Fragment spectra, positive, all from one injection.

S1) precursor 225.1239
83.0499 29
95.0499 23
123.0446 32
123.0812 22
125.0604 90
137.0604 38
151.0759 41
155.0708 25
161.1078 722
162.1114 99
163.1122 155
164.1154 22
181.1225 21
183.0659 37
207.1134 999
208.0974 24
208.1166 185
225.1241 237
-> Ion C11H17N2O3+, likely [M+H]+ of C11H16N2O3; structure open. (p = 0.88). tR 5.1 min.
Peak assignments: m/z 125.0604 C7H9O2+ loss of C4H8N2O; m/z 151.0759 C9H11O2+ loss of C2H6N2O; m/z 161.1078 C10H13N2+ loss of CH2O2 + H2O; m/z 207.1134 C11H15N2O2+ loss of H2O; m/z 225.1241 precursor

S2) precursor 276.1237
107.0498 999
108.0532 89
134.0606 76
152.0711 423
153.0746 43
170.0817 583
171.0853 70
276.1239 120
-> Ion C15H18NO4+, likely [M+H]+ of C15H17NO4; structure open. (p = 0.94). tR 5.1 min.
Peak assignments: m/z 107.0498 C7H7O+ loss of C8H11NO3; m/z 134.0606 C8H8NO+ loss of C7H10O3; m/z 152.0711 C8H10NO2+ loss of C7H8O2; m/z 170.0817 C8H12NO3+ loss of C7H6O; m/z 276.1239 precursor

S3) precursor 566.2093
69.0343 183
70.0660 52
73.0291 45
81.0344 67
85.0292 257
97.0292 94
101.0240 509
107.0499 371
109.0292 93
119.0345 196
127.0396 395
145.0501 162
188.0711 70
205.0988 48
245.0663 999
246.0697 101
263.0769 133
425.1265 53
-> Ion formula C23H36NO15+; adduct and structure open. (p = 1.00). tR 5.0 min.
Peak assignments: m/z 69.0343 C4H5O+; m/z 73.0291 C3H5O2+; m/z 81.0344 C5H5O+; m/z 85.0292 C4H5O2+; m/z 97.0292 C5H5O2+; m/z 101.0240 C4H5O3+; m/z 107.0499 C7H7O+; m/z 109.0292 C6H5O2+; m/z 119.0345 C4H7O4+; m/z 127.0396 C6H7O3+; m/z 145.0501 C6H9O4+; m/z 188.0711 C11H10NO2+; m/z 245.0663 C10H13O7+; m/z 263.0769 C10H15O8+

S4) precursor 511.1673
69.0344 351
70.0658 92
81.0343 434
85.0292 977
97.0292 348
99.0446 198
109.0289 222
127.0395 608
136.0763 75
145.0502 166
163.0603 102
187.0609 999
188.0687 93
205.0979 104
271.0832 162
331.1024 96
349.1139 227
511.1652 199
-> Ion formula C20H31O15+; adduct and structure open. (p = 0.93). tR 5.1 min.
Peak assignments: m/z 69.0344 C4H5O+; m/z 81.0343 C5H5O+; m/z 85.0292 C4H5O2+; m/z 97.0292 C5H5O2+; m/z 99.0446 C5H7O2+; m/z 109.0289 C6H5O2+; m/z 127.0395 C6H7O3+; m/z 145.0502 C6H9O4+; m/z 163.0603 C6H11O5+; m/z 187.0609 C8H11O5+; m/z 271.0832 C12H15O7+; m/z 349.1139 C14H21O10+ loss of C6H10O5; m/z 511.1652 precursor

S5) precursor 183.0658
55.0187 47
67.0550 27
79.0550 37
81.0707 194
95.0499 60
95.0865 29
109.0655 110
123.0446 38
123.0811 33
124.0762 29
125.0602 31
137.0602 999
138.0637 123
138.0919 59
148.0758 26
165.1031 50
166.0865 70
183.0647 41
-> Ion C9H11O4+, likely [M+H]+ of C9H10O4; structure open. (p = 0.97). tR 5.0 min.
Peak assignments: m/z 55.0187 C3H3O+ loss of C6H8O3; m/z 81.0707 C6H9+ loss of C3H2O4; m/z 95.0499 C6H7O+ loss of C3H4O3; m/z 109.0655 C7H9O+ loss of C2H2O3; m/z 137.0602 C8H9O2+ loss of CH2O2; m/z 183.0647 precursor

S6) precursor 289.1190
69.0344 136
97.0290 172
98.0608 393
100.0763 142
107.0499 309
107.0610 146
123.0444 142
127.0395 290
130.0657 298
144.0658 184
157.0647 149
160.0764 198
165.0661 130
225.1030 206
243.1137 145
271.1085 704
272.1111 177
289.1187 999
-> Ion C15H17N2O4+, likely [M+H]+ of C15H16N2O4; structure open. (p = 1.00). tR 5.1 min.
Structure candidates for C15H16N2O4 [M+H]+, most likely first: 0.30 Apaziquone, Cn1c(C=CCO)c(CO)c2c1C(=O)C=C(N1CC1)C2=O; 0.03 O=C(O)CCC(NCc1ccc2ccccc2n1)C(=O)O (in silico); 0.03 O=C(O)C1CCC(=O)N1CCc1c[nH]c2ccc(O)cc12 (in silico); 0.64 none of these
Peak assignments: m/z 69.0344 C4H5O+; m/z 97.0290 C5H5O2+ loss of C10H12N2O2; m/z 98.0608 C5H8NO+ loss of C10H9NO3; m/z 100.0763 C5H10NO+ loss of C10H7NO3; m/z 107.0499 C7H7O+ loss of C8H10N2O3; m/z 107.0610 C6H7N2+ loss of C9H10O4; m/z 123.0444 C7H7O2+ loss of C8H10N2O2; m/z 127.0395 C6H7O3+ loss of C9H10N2O; m/z 130.0657 C9H8N+ loss of C6H9NO4; m/z 144.0658 C6H10NO3+ loss of C9H7NO; m/z 157.0647 C11H9O+ loss of C4H8N2O3; m/z 160.0764 C10H10NO+ loss of C5H7NO3; m/z 165.0661 C8H9N2O2+ loss of C7H8O2; m/z 225.1030 C14H13N2O+ loss of CH2O2 + H2O; m/z 243.1137 C14H15N2O2+ loss of CH2O2; m/z 271.1085 C15H15N2O3+ loss of H2O; m/z 289.1187 precursor

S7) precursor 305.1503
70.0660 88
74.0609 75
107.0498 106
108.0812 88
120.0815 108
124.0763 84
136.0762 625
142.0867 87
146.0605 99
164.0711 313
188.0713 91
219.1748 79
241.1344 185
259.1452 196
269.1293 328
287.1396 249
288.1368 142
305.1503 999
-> Ion formula C16H21N2O4+; adduct and structure open. (p = 0.99). tR 5.0 min.
Peak assignments: m/z 70.0660 C4H8N+; m/z 74.0609 C3H8NO+; m/z 107.0498 C7H7O+ loss of C9H14N2O3; m/z 108.0812 C7H10N+ loss of C9H11NO4; m/z 120.0815 C8H10N+ loss of C8H11NO4; m/z 124.0763 C7H10NO+ loss of C9H11NO3; m/z 136.0762 C8H10NO+ loss of C8H11NO3; m/z 142.0867 C7H12NO2+ loss of C9H9NO2; m/z 146.0605 C9H8NO+ loss of C7H13NO3; m/z 164.0711 C9H10NO2+ loss of C7H11NO2; m/z 188.0713 C11H10NO2+ loss of C5H11NO2; m/z 241.1344 C15H17N2O+ loss of CH2O2 + H2O; m/z 259.1452 C15H19N2O2+ loss of CH2O2; m/z 269.1293 C16H17N2O2+ loss of 2 H2O; m/z 305.1503 precursor

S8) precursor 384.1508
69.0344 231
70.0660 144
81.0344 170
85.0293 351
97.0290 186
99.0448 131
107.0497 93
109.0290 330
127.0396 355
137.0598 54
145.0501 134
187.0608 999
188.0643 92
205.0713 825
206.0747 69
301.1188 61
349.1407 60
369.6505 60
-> Ion C14H26NO11+, likely [M+NH4]+ of C14H22O11; structure open. (p = 0.94). tR 5.1 min.
Peak assignments: m/z 69.0344 C4H5O+; m/z 81.0344 C5H5O+; m/z 85.0293 C4H5O2+; m/z 97.0290 C5H5O2+; m/z 99.0448 C5H7O2+; m/z 107.0497 C7H7O+; m/z 109.0290 C6H5O2+; m/z 127.0396 C6H7O3+; m/z 137.0598 C8H9O2+; m/z 145.0501 C6H9O4+; m/z 187.0608 C8H11O5+ loss of C6H15NO6; m/z 205.0713 C8H13O6+ loss of C6H13NO5

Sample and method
Species: Cyrtopodium glutiniferum
Mass spectrometer: Q Exactive Plus
Study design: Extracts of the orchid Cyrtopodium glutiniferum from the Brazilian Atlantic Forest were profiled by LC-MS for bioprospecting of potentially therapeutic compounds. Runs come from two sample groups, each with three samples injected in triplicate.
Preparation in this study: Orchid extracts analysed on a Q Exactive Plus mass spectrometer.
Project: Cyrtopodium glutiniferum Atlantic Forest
